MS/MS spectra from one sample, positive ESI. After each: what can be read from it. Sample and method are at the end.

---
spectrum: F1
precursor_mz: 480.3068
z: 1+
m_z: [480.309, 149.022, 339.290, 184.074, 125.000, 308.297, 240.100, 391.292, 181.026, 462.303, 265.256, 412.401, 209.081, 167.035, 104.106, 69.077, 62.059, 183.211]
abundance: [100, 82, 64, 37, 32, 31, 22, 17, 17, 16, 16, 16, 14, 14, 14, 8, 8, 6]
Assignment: The ion is C23H47NO7P+. Likely class: Glycerophospholipids. Retention time: 116 s.
Peaks:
- 480.309 = precursor
- 339.290 = C21H39O3+
- 240.100 = C8H19NO5P+
- 209.081 = C11H13O4+
- 184.074 = C12H10NO+
- 183.211 = C13H27+
- 181.026 = C5H10O5P+
- 167.035 = C8H7O4+
- 149.022 = C8H5O3+
- 125.000 = C2H6O4P+
- 104.106 = C5H14NO+
- 62.059 = C2H8NO+

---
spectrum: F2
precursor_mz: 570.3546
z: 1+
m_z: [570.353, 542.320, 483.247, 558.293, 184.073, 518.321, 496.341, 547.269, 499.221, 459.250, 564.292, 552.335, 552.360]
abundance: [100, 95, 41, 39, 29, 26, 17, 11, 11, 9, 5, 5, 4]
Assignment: Level 3: LPC 22:5 | C30H52NO7P | [M+H]+. Retention time: 90 s.
Peaks:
- 570.353 = precursor
- 542.320 = C28H49NO7P+ (loss of C2H4)
- 518.321 = C26H49NO7P+ (loss of C4H4)
- 483.247 = C25H40O7P+ (loss of C5H13N)
- 459.250 = C23H40O7P+
- 184.073 = C5H15NO4P+

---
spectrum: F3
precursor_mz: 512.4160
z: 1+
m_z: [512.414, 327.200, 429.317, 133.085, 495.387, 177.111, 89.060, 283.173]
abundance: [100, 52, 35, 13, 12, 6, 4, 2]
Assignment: Ion C26H58NO8+, likely [M+NH4]+ of C26H54O8; structure open. Likely class: Organooxygen compounds. Retention time: 103 s.
Chance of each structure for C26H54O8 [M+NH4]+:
- Dodecylheptaglycol, CCCCCCCCCCCCOCCOCCOCCOCCOCCOCCOCCO, p=18%
- CCCCCCCCCCC(C)OCCOCCOCCOCCOCCOCCOCCO (in silico), p=7%
- CCCCCCCC(CCCC)OCCOCCOCCOCCOCCOCCOCCO, p=6%
- something else, p=69%
Peaks:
- 512.414 = precursor
- 495.387 = C26H55O8+ (loss of NH3)
- 327.200 = C14H31O8+
- 283.173 = C12H27O7+
- 177.111 = C8H17O4+
- 133.085 = C6H13O3+
- 89.060 = C4H9O2+

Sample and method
Organism: Homo sapiens
Sample: material: plasma
Title: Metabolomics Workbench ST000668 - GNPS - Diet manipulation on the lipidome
